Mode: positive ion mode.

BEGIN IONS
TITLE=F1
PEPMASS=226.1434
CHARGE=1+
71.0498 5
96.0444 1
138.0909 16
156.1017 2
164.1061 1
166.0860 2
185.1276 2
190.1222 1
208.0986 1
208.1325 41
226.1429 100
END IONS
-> Ion C12H20NO3+, likely [M+H]+ of C12H19NO3; structure open. Confidence 0.98. Retention 12.4 min.
Peak formulas, by exact mass: 71.0498 C4H7O+ | 138.0909 C8H12NO+ (C4H8O2 lost) | 156.1017 C8H14NO2+ (C4H6O lost) | 166.0860 C9H12NO2+ (C3H8O lost) | 208.1325 C12H18NO2+ (H2O lost) | 226.1429 C12H20NO3+ (precursor)

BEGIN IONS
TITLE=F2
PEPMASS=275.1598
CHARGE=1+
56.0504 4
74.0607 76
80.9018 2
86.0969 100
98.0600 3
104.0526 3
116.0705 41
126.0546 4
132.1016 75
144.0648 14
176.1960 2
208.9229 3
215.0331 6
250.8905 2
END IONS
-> Ion C12H23N2O5+, likely [M+H]+ of C12H22N2O5; structure open. Likely class: Carboxylic acids and derivatives. Confidence 1.00. Retention 12.4 min.
Peak formulas, by exact mass: 56.0504 C3H6N+ | 74.0607 C3H8NO+ | 86.0969 C5H12N+ | 116.0705 C5H10NO2+ | 126.0546 C6H8NO2+ | 132.1016 C6H14NO2+ | 144.0648 C6H10NO3+

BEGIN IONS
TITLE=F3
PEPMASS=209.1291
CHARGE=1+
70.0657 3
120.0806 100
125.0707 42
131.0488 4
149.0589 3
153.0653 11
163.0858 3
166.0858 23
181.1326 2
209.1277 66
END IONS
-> The ion is C11H17N2O2+. Confidence 0.99. Retention 12.4 min.
Peak formulas, by exact mass: 120.0806 C8H10N+ (C3H7NO2 lost) | 125.0707 C6H9N2O+ (C5H8O lost) | 153.0653 C7H9N2O2+ (C4H8 lost) | 166.0858 C9H12NO2+ (C2H5N lost) | 209.1277 C11H17N2O2+ (precursor)

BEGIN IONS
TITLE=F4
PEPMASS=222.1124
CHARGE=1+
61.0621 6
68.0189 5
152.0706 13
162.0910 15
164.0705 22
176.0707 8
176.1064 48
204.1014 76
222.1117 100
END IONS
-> Ion C12H16NO3+, likely [M+H]+ of C12H15NO3; structure open. Confidence 0.95. Retention 12.4 min.
Peak formulas, by exact mass: 152.0706 C8H10NO2+ (C4H6O lost) | 162.0910 C10H12NO+ (C2H4O2 lost) | 164.0705 C9H10NO2+ (C3H6O lost) | 176.0707 C10H10NO2+ (C2H6O lost) | 176.1064 C11H14NO+ (CH2O2 lost) | 204.1014 C12H14NO2+ (H2O lost) | 222.1117 C12H16NO3+ (precursor)

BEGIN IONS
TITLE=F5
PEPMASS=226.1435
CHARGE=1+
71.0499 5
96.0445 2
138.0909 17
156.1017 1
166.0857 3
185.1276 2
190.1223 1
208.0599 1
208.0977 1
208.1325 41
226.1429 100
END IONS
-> Ion C12H20NO3+, likely [M+H]+ of C12H19NO3; structure open. Confidence 0.98. Retention 12.4 min.
Peak formulas, by exact mass: 71.0499 C4H7O+ | 138.0909 C8H12NO+ (C4H8O2 lost) | 166.0857 C9H12NO2+ (C3H8O lost) | 208.1325 C12H18NO2+ (H2O lost) | 226.1429 C12H20NO3+ (precursor)

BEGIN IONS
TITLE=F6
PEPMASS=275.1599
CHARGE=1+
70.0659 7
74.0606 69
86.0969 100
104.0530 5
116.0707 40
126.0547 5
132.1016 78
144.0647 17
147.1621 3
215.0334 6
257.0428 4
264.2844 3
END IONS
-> Ion C12H23N2O5+, likely [M+H]+ of C12H22N2O5; structure open. Likely class: Carboxylic acids and derivatives. Confidence 1.00. Retention 12.4 min.
Peak formulas, by exact mass: 70.0659 C4H8N+ | 74.0606 C3H8NO+ | 86.0969 C5H12N+ | 116.0707 C5H10NO2+ | 126.0547 C6H8NO2+ | 132.1016 C6H14NO2+ | 144.0647 C6H10NO3+

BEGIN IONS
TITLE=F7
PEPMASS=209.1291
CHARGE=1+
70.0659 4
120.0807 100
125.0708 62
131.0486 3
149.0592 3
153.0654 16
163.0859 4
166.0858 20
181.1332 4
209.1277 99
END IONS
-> The ion is C11H17N2O2+. Confidence 0.99. Retention 12.4 min.
Peak formulas, by exact mass: 120.0807 C8H10N+ (C3H7NO2 lost) | 125.0708 C6H9N2O+ (C5H8O lost) | 153.0654 C7H9N2O2+ (C4H8 lost) | 166.0858 C9H12NO2+ (C2H5N lost) | 209.1277 C11H17N2O2+ (precursor)

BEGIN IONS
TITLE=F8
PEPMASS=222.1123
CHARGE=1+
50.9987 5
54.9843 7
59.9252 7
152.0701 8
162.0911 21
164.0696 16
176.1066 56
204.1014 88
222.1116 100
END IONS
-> Ion C12H16NO3+, likely [M+H]+ of C12H15NO3; structure open. Confidence 0.96. Retention 12.4 min.
Peak formulas, by exact mass: 152.0701 C8H10NO2+ (C4H6O lost) | 162.0911 C10H12NO+ (C2H4O2 lost) | 164.0696 C9H10NO2+ (C3H6O lost) | 176.1066 C11H14NO+ (CH2O2 lost) | 204.1014 C12H14NO2+ (H2O lost) | 222.1116 C12H16NO3+ (precursor)

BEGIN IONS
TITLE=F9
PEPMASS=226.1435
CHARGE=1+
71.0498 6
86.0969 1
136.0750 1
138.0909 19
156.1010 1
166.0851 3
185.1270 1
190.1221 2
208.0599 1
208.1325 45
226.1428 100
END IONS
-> Ion C12H20NO3+, likely [M+H]+ of C12H19NO3; structure open. Confidence 0.97. Retention 12.4 min.
Peak formulas, by exact mass: 71.0498 C4H7O+ | 138.0909 C8H12NO+ (C4H8O2 lost) | 166.0851 C9H12NO2+ (C3H8O lost) | 190.1221 C12H16NO+ (2 H2O lost) | 208.1325 C12H18NO2+ (H2O lost) | 226.1428 C12H20NO3+ (precursor)

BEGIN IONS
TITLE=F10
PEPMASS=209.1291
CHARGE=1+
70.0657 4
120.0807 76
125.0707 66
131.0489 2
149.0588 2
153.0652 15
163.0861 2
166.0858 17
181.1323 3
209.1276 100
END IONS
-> The ion is C11H17N2O2+. Confidence 0.99. Retention 12.4 min.
Peak formulas, by exact mass: 70.0657 C4H8N+ | 120.0807 C8H10N+ (C3H7NO2 lost) | 125.0707 C6H9N2O+ (C5H8O lost) | 153.0652 C7H9N2O2+ (C4H8 lost) | 166.0858 C9H12NO2+ (C2H5N lost) | 181.1323 C10H17N2O+ (CO lost) | 209.1276 C11H17N2O2+ (precursor)

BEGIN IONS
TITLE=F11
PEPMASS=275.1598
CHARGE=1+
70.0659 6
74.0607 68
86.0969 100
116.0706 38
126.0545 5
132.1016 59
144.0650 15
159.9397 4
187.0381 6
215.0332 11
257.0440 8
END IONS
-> Ion C12H23N2O5+, likely [M+H]+ of C12H22N2O5; structure open. Likely class: Carboxylic acids and derivatives. Confidence 1.00. Retention 12.4 min.
Peak formulas, by exact mass: 70.0659 C4H8N+ | 74.0607 C3H8NO+ | 86.0969 C5H12N+ | 116.0706 C5H10NO2+ | 126.0545 C6H8NO2+ | 132.1016 C6H14NO2+ | 144.0650 C6H10NO3+

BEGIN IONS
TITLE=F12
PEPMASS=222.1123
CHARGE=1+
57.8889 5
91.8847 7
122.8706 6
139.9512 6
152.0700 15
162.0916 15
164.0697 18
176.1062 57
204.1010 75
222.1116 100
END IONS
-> Ion C12H16NO3+, likely [M+H]+ of C12H15NO3; structure open. Confidence 0.95. Retention 12.4 min.
Peak formulas, by exact mass: 152.0700 C8H10NO2+ (C4H6O lost) | 162.0916 C10H12NO+ (C2H4O2 lost) | 164.0697 C9H10NO2+ (C3H6O lost) | 176.1062 C11H14NO+ (CH2O2 lost) | 204.1010 C12H14NO2+ (H2O lost) | 222.1116 C12H16NO3+ (precursor)

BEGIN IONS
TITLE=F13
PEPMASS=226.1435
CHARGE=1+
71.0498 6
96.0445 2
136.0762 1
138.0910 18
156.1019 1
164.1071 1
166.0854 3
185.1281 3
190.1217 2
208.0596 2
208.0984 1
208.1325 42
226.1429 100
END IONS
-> Ion C12H20NO3+, likely [M+H]+ of C12H19NO3; structure open. Confidence 0.97. Retention 12.4 min.
Peak formulas, by exact mass: 71.0498 C4H7O+ | 96.0445 C5H6NO+ | 138.0910 C8H12NO+ (C4H8O2 lost) | 166.0854 C9H12NO2+ (C3H8O lost) | 190.1217 C12H16NO+ (2 H2O lost) | 208.1325 C12H18NO2+ (H2O lost) | 226.1429 C12H20NO3+ (precursor)

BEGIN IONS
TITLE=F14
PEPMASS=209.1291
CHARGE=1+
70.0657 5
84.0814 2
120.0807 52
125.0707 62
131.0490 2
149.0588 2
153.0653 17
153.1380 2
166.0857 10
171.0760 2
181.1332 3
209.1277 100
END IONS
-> The ion is C11H17N2O2+. Confidence 0.99. Retention 12.4 min.
Peak formulas, by exact mass: 70.0657 C4H8N+ | 120.0807 C8H10N+ (C3H7NO2 lost) | 125.0707 C6H9N2O+ (C5H8O lost) | 153.0653 C7H9N2O2+ (C4H8 lost) | 166.0857 C9H12NO2+ (C2H5N lost) | 181.1332 C10H17N2O+ (CO lost) | 209.1277 C11H17N2O2+ (precursor)

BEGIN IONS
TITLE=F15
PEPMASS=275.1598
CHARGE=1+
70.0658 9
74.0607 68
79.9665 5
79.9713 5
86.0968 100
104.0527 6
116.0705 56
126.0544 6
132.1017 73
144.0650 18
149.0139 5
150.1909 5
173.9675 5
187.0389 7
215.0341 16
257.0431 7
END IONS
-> Ion C12H23N2O5+, likely [M+H]+ of C12H22N2O5; structure open. Likely class: Carboxylic acids and derivatives. Confidence 0.99. Retention 12.5 min.
Peak formulas, by exact mass: 70.0658 C4H8N+ | 74.0607 C3H8NO+ | 86.0968 C5H12N+ | 116.0705 C5H10NO2+ | 126.0544 C6H8NO2+ | 132.1017 C6H14NO2+ | 144.0650 C6H10NO3+

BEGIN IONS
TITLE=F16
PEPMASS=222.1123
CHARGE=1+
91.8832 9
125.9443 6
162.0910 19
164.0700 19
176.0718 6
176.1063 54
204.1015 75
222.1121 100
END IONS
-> Ion C12H16NO3+, likely [M+H]+ of C12H15NO3; structure open. Confidence 0.95. Retention 12.5 min.
Peak formulas, by exact mass: 162.0910 C10H12NO+ (C2H4O2 lost) | 164.0700 C9H10NO2+ (C3H6O lost) | 176.1063 C11H14NO+ (CH2O2 lost) | 204.1015 C12H14NO2+ (H2O lost) | 222.1121 C12H16NO3+ (precursor)

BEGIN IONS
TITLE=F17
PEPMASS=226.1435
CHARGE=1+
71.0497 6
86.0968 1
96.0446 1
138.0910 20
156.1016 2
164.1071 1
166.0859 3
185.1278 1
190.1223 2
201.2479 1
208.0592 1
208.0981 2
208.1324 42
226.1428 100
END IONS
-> Ion C12H20NO3+, likely [M+H]+ of C12H19NO3; structure open. Confidence 0.98. Retention 12.5 min.
Peak formulas, by exact mass: 71.0497 C4H7O+ | 138.0910 C8H12NO+ (C4H8O2 lost) | 156.1016 C8H14NO2+ (C4H6O lost) | 166.0859 C9H12NO2+ (C3H8O lost) | 190.1223 C12H16NO+ (2 H2O lost) | 208.1324 C12H18NO2+ (H2O lost) | 226.1428 C12H20NO3+ (precursor)

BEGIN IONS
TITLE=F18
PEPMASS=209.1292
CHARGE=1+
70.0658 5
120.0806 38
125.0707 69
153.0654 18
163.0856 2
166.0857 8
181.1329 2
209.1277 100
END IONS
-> The ion is C11H17N2O2+. Confidence 0.99. Retention 12.5 min.
Peak formulas, by exact mass: 70.0658 C4H8N+ | 120.0806 C8H10N+ (C3H7NO2 lost) | 125.0707 C6H9N2O+ (C5H8O lost) | 153.0654 C7H9N2O2+ (C4H8 lost) | 166.0857 C9H12NO2+ (C2H5N lost) | 209.1277 C11H17N2O2+ (precursor)

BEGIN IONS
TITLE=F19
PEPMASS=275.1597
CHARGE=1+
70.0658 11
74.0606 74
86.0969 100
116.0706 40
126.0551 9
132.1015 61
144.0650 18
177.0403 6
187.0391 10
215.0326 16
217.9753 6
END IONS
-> Ion C12H23N2O5+, likely [M+H]+ of C12H22N2O5; structure open. Likely class: Carboxylic acids and derivatives. Confidence 0.99. Retention 12.5 min.
Peak formulas, by exact mass: 70.0658 C4H8N+ | 74.0606 C3H8NO+ | 86.0969 C5H12N+ | 116.0706 C5H10NO2+ | 126.0551 C6H8NO2+ | 132.1015 C6H14NO2+ | 144.0650 C6H10NO3+

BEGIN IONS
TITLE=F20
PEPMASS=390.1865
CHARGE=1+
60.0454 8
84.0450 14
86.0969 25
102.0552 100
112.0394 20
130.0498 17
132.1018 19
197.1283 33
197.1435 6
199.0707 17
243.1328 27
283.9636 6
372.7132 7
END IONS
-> Ion C16H28N3O8+, likely [M+H]+ of C16H27N3O8; structure open. Confidence 0.98. Retention 12.5 min.
Peak formulas, by exact mass: 84.0450 C4H6NO+ | 86.0969 C5H12N+ | 102.0552 C4H8NO2+ | 112.0394 C5H6NO2+ | 130.0498 C5H8NO3+ | 132.1018 C6H14NO2+ | 197.1283 C10H17N2O2+ | 199.0707 C8H11N2O4+ | 243.1328 C11H19N2O4+

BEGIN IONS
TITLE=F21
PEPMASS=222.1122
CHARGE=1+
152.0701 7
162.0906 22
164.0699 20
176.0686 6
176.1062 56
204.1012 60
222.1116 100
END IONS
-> Ion C12H16NO3+, likely [M+H]+ of C12H15NO3; structure open. Confidence 0.96. Retention 12.5 min.
Peak formulas, by exact mass: 152.0701 C8H10NO2+ (C4H6O lost) | 162.0906 C10H12NO+ (C2H4O2 lost) | 164.0699 C9H10NO2+ (C3H6O lost) | 176.1062 C11H14NO+ (CH2O2 lost) | 204.1012 C12H14NO2+ (H2O lost) | 222.1116 C12H16NO3+ (precursor)

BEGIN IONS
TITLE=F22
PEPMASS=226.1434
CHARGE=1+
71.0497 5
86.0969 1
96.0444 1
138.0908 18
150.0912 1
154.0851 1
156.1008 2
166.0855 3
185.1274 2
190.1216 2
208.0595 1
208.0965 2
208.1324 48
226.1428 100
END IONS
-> Ion C12H20NO3+, likely [M+H]+ of C12H19NO3; structure open. Confidence 0.97. Retention 12.5 min.
Peak formulas, by exact mass: 71.0497 C4H7O+ | 138.0908 C8H12NO+ (C4H8O2 lost) | 166.0855 C9H12NO2+ (C3H8O lost) | 208.1324 C12H18NO2+ (H2O lost) | 226.1428 C12H20NO3+ (precursor)

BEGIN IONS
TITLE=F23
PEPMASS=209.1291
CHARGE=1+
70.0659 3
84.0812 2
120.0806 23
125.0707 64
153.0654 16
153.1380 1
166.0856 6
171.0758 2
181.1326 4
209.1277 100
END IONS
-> The ion is C11H17N2O2+. Confidence 0.99. Retention 12.5 min.
Peak formulas, by exact mass: 70.0659 C4H8N+ | 120.0806 C8H10N+ (C3H7NO2 lost) | 125.0707 C6H9N2O+ (C5H8O lost) | 153.0654 C7H9N2O2+ (C4H8 lost) | 166.0856 C9H12NO2+ (C2H5N lost) | 181.1326 C10H17N2O+ (CO lost) | 209.1277 C11H17N2O2+ (precursor)

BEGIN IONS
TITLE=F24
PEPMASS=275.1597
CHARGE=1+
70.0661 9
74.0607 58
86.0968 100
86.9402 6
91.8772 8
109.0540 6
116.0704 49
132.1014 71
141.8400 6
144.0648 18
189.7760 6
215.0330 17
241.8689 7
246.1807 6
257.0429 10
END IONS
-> Ion C12H23N2O5+, likely [M+H]+ of C12H22N2O5; structure open. Likely class: Carboxylic acids and derivatives. Confidence 0.98. Retention 12.5 min.
Peak formulas, by exact mass: 74.0607 C3H8NO+ | 86.0968 C5H12N+ | 116.0704 C5H10NO2+ | 132.1014 C6H14NO2+ | 144.0648 C6H10NO3+

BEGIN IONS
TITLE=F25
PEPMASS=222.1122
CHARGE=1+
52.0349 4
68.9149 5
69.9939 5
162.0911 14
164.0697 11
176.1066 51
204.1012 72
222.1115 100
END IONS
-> Ion C12H16NO3+, likely [M+H]+ of C12H15NO3; structure open. Confidence 0.96. Retention 12.5 min.
Peak formulas, by exact mass: 162.0911 C10H12NO+ (C2H4O2 lost) | 164.0697 C9H10NO2+ (C3H6O lost) | 176.1066 C11H14NO+ (CH2O2 lost) | 204.1012 C12H14NO2+ (H2O lost) | 222.1115 C12H16NO3+ (precursor)

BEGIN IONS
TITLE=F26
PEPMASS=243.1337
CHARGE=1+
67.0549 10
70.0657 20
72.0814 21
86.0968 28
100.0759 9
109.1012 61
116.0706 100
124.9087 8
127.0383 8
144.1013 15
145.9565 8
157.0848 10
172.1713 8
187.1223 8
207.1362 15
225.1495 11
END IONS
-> Ion C11H19N2O4+, likely [M+H]+ of C11H18N2O4; structure open. Likely class: Carboxylic acids and derivatives. Confidence 0.95. Retention 12.5 min.
Peak formulas, by exact mass: 67.0549 C5H7+ | 70.0657 C4H8N+ | 72.0814 C4H10N+ | 86.0968 C5H12N+ | 100.0759 C5H10NO+ | 109.1012 C8H13+ | 116.0706 C5H10NO2+ | 127.0383 C6H7O3+ | 144.1013 C7H14NO2+ (C4H5NO2 lost) | 157.0848 C8H13O3+ (C3H6N2O lost)
Candidates for C11H18N2O4 [M+H]+, with the chance of each: CC(C)C(NC=O)C(=O)N1CCCC1C(=O)O, p=0.12 | CC(C)C(=O)NCC(=O)N1CCCC1C(=O)O (in silico), p=0.05 | other, p=0.83

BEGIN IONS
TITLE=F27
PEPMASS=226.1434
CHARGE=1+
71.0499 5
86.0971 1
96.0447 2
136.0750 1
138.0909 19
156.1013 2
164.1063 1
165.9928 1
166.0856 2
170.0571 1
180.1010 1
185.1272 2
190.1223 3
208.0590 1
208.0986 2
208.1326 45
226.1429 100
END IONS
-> Ion C12H20NO3+, likely [M+H]+ of C12H19NO3; structure open. Confidence 0.97. Retention 12.5 min.
Peak formulas, by exact mass: 71.0499 C4H7O+ | 138.0909 C8H12NO+ (C4H8O2 lost) | 166.0856 C9H12NO2+ (C3H8O lost) | 190.1223 C12H16NO+ (2 H2O lost) | 208.1326 C12H18NO2+ (H2O lost) | 226.1429 C12H20NO3+ (precursor)

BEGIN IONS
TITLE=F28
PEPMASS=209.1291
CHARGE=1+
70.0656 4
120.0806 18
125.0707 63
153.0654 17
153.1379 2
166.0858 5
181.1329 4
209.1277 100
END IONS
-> The ion is C11H17N2O2+. Confidence 0.99. Retention 12.5 min.
Peak formulas, by exact mass: 70.0656 C4H8N+ | 120.0806 C8H10N+ (C3H7NO2 lost) | 125.0707 C6H9N2O+ (C5H8O lost) | 153.0654 C7H9N2O2+ (C4H8 lost) | 166.0858 C9H12NO2+ (C2H5N lost) | 181.1329 C10H17N2O+ (CO lost) | 209.1277 C11H17N2O2+ (precursor)

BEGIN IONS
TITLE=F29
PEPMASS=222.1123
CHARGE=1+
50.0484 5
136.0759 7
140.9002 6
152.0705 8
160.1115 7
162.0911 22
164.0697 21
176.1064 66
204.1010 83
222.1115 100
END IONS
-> Ion C12H16NO3+, likely [M+H]+ of C12H15NO3; structure open. Confidence 0.95. Retention 12.5 min.
Peak formulas, by exact mass: 136.0759 C8H10NO+ (C4H6O2 lost) | 152.0705 C8H10NO2+ (C4H6O lost) | 160.1115 C11H14N+ (CH2O3 lost) | 162.0911 C10H12NO+ (C2H4O2 lost) | 164.0697 C9H10NO2+ (C3H6O lost) | 176.1064 C11H14NO+ (CH2O2 lost) | 204.1010 C12H14NO2+ (H2O lost) | 222.1115 C12H16NO3+ (precursor)

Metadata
Organism or sample type: Streptomyces coelicolor
Acquired on: Diones UltiMate 3000
Preparation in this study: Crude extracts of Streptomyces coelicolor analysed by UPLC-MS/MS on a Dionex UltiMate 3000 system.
Project: Streptomyces data August 2019
